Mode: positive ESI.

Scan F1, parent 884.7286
563.4685 3 C35H63O5+
573.4860 5 C37H65O4+
585.4610 3
587.4672 21 C37H63O5+
589.4788 14
597.4838 8
599.5020 10 C39H67O4+
613.4815 7 C39H65O5+
867.7089 27 C55H95O7+ (NH3 lost)
884.7302 100 C55H98NO7+ precursor
Assignment: Likely formula C55H94O7 ([M+NH4]+, ion C55H98NO7+). (p = 0.94). tR 9.0 min.

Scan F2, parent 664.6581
264.2690 9 C18H34N+
266.2832 4 C18H36N+
278.2843 40 C19H36N+
296.2946 7 C19H38NO+
616.6346 2
628.6362 13
646.6487 100 C43H84NO2+ (H2O lost)
664.6584 21 C43H86NO3+ precursor
Assignment: Ion formula C43H86NO3+; adduct and structure open. Class: Sphingolipids. (p = 1.00). tR 9.1 min.

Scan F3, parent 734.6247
184.0730 5 C9H12O4+•
435.3477 7 C27H47O4+
437.3659 8 C27H49O4+
461.3628 7 C29H49O4+
519.4422 4 C33H59O4+
575.5025 10 C37H67O4+
601.5203 4 C39H69O4+
635.6529 11
717.5945 12
734.6259 100 C45H84NO6+ precursor
Assignment: Formula only (level 4): ion C45H84NO6+; adduct uncertain. tR 9.1 min.

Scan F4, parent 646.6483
252.2659 2
264.2688 19 C18H34N+
278.2852 17 C19H36N+
282.2813 3 C18H36NO+
292.3023 2
296.2983 2
369.3515 3
370.3491 3
628.6294 8
646.6475 100 C43H84NO2+ precursor
Assignment: Ion formula C43H84NO2+; adduct and structure open. Another ion of the same compound would help confirm this. (p = 0.95). tR 9.1 min.

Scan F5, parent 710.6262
411.3468 26 C25H47O4+
437.3612 31 C27H49O4+
439.3702 5
465.3913 11
493.4176 6
521.4473 4 C32H59NO4+•
549.4830 10
577.5217 20 C37H69O4+
680.6205 19 C42H82NO5+ (CH2O lost)
710.6270 100 C43H84NO6+ precursor
Assignment: Ion formula C43H84NO6+; adduct and structure open. (p = 1.00). tR 9.3 min.

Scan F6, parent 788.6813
184.0734 6 C9H12O4+•
489.3923 8 C31H53O4+
491.4092 23 C31H55O4+
493.4238 17 C31H57O4+
517.4228 6
573.4858 8 C37H65O4+
599.5004 12
601.5197 4 C39H69O4+
771.6412 9
788.6710 100 C49H90NO6+ precursor
Assignment: Likely formula C49H86O6 ([M+NH4]+, ion C49H90NO6+). (p = 0.99). tR 9.5 min.

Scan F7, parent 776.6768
477.3906 13
479.4101 15 C30H55O4+
491.4192 4
505.4230 6
519.4460 5
561.4988 5
575.5007 7
601.5213 12 C39H69O4+
716.4688 12
776.6723 100 C48H90NO6+ precursor
Assignment: Formula only (level 4): ion C48H90NO6+; adduct uncertain. tR 9.6 min.

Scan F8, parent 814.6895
517.4243 16 C33H57O4+
519.4398 21 C33H59O4+
521.4545 5 C33H61O4+
543.4395 4 C35H59O4+
569.4542 3 C37H61O4+
573.4864 4 C37H65O4+
597.4863 12 C39H65O4+
599.4993 10
797.6578 14
814.6879 100 C51H92NO6+ precursor
Assignment: Precursor ion composition C51H92NO6+; no structure assigned. tR 9.6 min.

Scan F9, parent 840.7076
519.4377 12
521.4525 11
543.4380 10
545.4514 7
547.4697 4
569.4528 6
573.4856 13 C37H65O4+
599.5019 9 C39H67O4+
823.6789 13 C53H91O6+ (NH3 lost)
840.7047 100 C53H94NO6+ precursor
Assignment: [M+NH4]+ of TG 50:6, C53H90O6 (rule-based lipid annotation). Sum composition; the individual chains are not resolved. tR 9.7 min.

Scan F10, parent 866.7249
545.4558 9 C35H61O4+
547.4712 15 C35H63O4+
569.4552 15 C37H61O4+
571.4709 14 C37H63O4+
573.4841 10
593.5104 14
595.4680 9
599.5015 14 C39H67O4+
849.6932 18
866.7197 100 C55H96NO6+ precursor
Assignment: Level 3: TG 52:7 | C55H92O6 | [M+NH4]+. tR 9.7 min.

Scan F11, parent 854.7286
533.4555 2 C34H61O4+
557.4561 10 C36H61O4+
559.4716 14 C36H63O4+
561.4891 6 C36H65O4+
573.4880 4 C37H65O4+
595.4673 5
597.4879 16 C39H65O4+
599.5062 11 C39H67O4+
837.6927 11
854.7211 100 C54H96NO6+ precursor
Assignment: Likely formula C54H92O6 ([M+NH4]+, ion C54H96NO6+). Class: Glycerolipids. (p = 0.98). tR 9.8 min.

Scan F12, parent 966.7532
429.3716 21 C29H49O2+
430.3751 19
445.3664 4 C29H49O3+
446.3712 5
621.4836 16
645.4852 4 C43H65O4+
647.4987 3
695.5040 2 C47H67O4+
949.7545 2 C63H99NO5+•
966.7573 100 C63H100NO6+ precursor
Assignment: Level 3: TG 60:13 | C63H96O6 | [M+NH4]+. tR 9.8 min.

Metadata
Organism or sample type: Homo sapiens
This injection: method: QTOF positive mode; clinical group: treatment-resistant depression; time: about 3 weeks, before tenth ECT; material: blood plasma; treatment: electroconvulsive therapy
Dataset: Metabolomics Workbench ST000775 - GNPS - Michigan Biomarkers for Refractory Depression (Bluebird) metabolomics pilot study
